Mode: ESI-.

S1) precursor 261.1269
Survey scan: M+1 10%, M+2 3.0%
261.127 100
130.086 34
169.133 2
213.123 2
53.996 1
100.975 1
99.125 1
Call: Likely formula C11H22N2O3S ([M-H]-, ion C11H21N2O3S-). RT 6.4 min. Energy setting: 30.
Fragment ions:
  130.086 C6H12NO2- (C5H9NOS lost)
  169.133 C9H17N2O- (C2H4O2S lost)
  213.123 C10H17N2O3- (CH4S lost)
  261.127 C11H21N2O3S- precursor
Structure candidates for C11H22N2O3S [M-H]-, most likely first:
  methionylisoleucine, CCC(C)C(NC(=O)C(N)CCSC)C(=O)O (0.08)
  Met-Leu, CSCCC(N)C(=O)NC(CC(C)C)C(=O)O (0.06)
  something else (0.86)

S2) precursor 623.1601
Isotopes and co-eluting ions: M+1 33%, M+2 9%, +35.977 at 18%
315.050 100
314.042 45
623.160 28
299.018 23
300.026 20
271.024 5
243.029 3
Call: [M-H]- of isorhamnetin-3-O-rutinoside (C28H32O16); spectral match. COc1cc(-c2oc3cc(O)cc(O)c3c(=O)c2OC2OC(COC3OC(C)C(O)C(O)C3O)C(O)C(O)C2O)ccc1O The isomer COc1cc(-c2oc3cc(O)cc(O)c3c(=O)c2OCC2OC(OC3OC(C)C(O)C(O)C3O)C(O)C(O)C2O)ccc1O fits about as well. RT 6.2 min. Energy setting: 30.
Fragment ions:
  243.029 C13H7O5-
  315.050 C16H11O7-
  623.160 C28H31O16- precursor

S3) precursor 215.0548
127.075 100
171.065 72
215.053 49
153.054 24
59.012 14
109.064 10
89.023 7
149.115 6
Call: Likely formula C9H12O6 ([M-H]-, ion C9H11O6-). RT 6.4 min. Energy setting: 30.
Fragment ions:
  59.012 C2H3O2- (C7H8O4 lost)
  89.023 C3H5O3- (C6H6O3 lost)
  109.064 C7H9O- (C2H2O5 lost)
  127.075 C7H11O2- (C2O4 lost)
  153.054 C8H9O3- (CH2O3 lost)
  171.065 C8H11O4- (CO2 lost)
  215.053 C9H11O6- precursor
Structure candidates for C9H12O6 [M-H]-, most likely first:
  cyclohexane-1,3,5-tricarboxylic acid, O=C(O)C1CC(C(=O)O)CC(C(=O)O)C1 (0.12)
  something else (0.88)

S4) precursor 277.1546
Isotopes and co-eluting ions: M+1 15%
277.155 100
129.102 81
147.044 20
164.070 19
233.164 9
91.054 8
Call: Ion formula C15H21N2O3-; adduct and structure open. RT 6.3 min. Energy setting: 30.
Fragment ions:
  91.054 C7H7- (C8H14N2O3 lost)
  129.102 C6H13N2O- (C9H8O2 lost)
  147.044 C9H7O2- (C6H14N2O lost)
  164.070 C9H10NO2- (C6H11NO lost)
  233.164 C14H21N2O- (CO2 lost)
  277.155 C15H21N2O3- precursor

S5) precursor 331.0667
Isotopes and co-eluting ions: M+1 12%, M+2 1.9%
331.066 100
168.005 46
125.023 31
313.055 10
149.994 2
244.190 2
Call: Likely formula C13H16O10 ([M-H]-, ion C13H15O10-). RT 6.5 min. Energy setting: 30.
Fragment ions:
  125.023 C6H5O3-
  313.055 C13H13O9- (H2O lost)
  331.066 C13H15O10- precursor

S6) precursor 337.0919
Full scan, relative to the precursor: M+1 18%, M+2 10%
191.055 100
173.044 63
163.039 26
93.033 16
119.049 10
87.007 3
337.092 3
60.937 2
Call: C16H18O8, [M-H]-: 1,3,4-trihydroxy-5-[(E)-3-(4-hydroxyphenyl)prop-2-enoyl]oxycyclohexane-1-carboxylic acid or an isomer (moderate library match). O=C(O)C1(O)CC(O)C(O)C(OC(=O)C=Cc2ccc(O)cc2)C1. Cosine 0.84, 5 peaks. RT 6.5 min. Energy setting: 30.
Fragment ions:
  93.033 C6H5O-
  163.039 C9H7O3- (C7H10O5 lost)
  173.044 C7H9O5- (C9H8O3 lost)
  191.055 C7H11O6- (C9H6O2 lost)
  337.092 C16H17O8- precursor

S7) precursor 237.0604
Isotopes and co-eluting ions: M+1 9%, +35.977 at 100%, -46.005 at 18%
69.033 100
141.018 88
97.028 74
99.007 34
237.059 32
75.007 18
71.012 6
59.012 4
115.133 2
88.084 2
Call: Ion formula C8H13O8-; adduct and structure open. RT 6.3 min. Energy setting: 30.
Fragment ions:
  69.033 C4H5O- (C4H8O7 lost)
  71.012 C3H3O2- (C5H10O6 lost)
  75.007 C2H3O3- (C6H10O5 lost)
  97.028 C5H5O2- (C3H8O6 lost)
  99.007 C4H3O3- (C4H10O5 lost)
  141.018 C6H5O4- (C2H8O4 lost)
  237.059 C8H13O8- precursor

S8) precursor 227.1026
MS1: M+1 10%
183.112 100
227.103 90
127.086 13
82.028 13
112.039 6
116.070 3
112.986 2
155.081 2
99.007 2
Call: Ion formula C10H15N2O4-; adduct and structure open. Class: Carboxylic acids and derivatives. RT 6.2 min. Energy setting: 30.
Fragment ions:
  82.028 C4H4NO- (C6H11NO3 lost)
  112.039 C5H6NO2- (C5H9NO2 lost)
  127.086 C6H11N2O- (C4H4O3 lost)
  183.112 C9H15N2O2- (CO2 lost)
  227.103 C10H15N2O4- precursor

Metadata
Source: Homo sapiens
Instrument: Thermo Q Exactive Plus Orbitrap
Method: HILIC, negative mode
Material: jejunum lumen supernatant
Time: time point 8
This injection: factor: Time point 8
Dataset: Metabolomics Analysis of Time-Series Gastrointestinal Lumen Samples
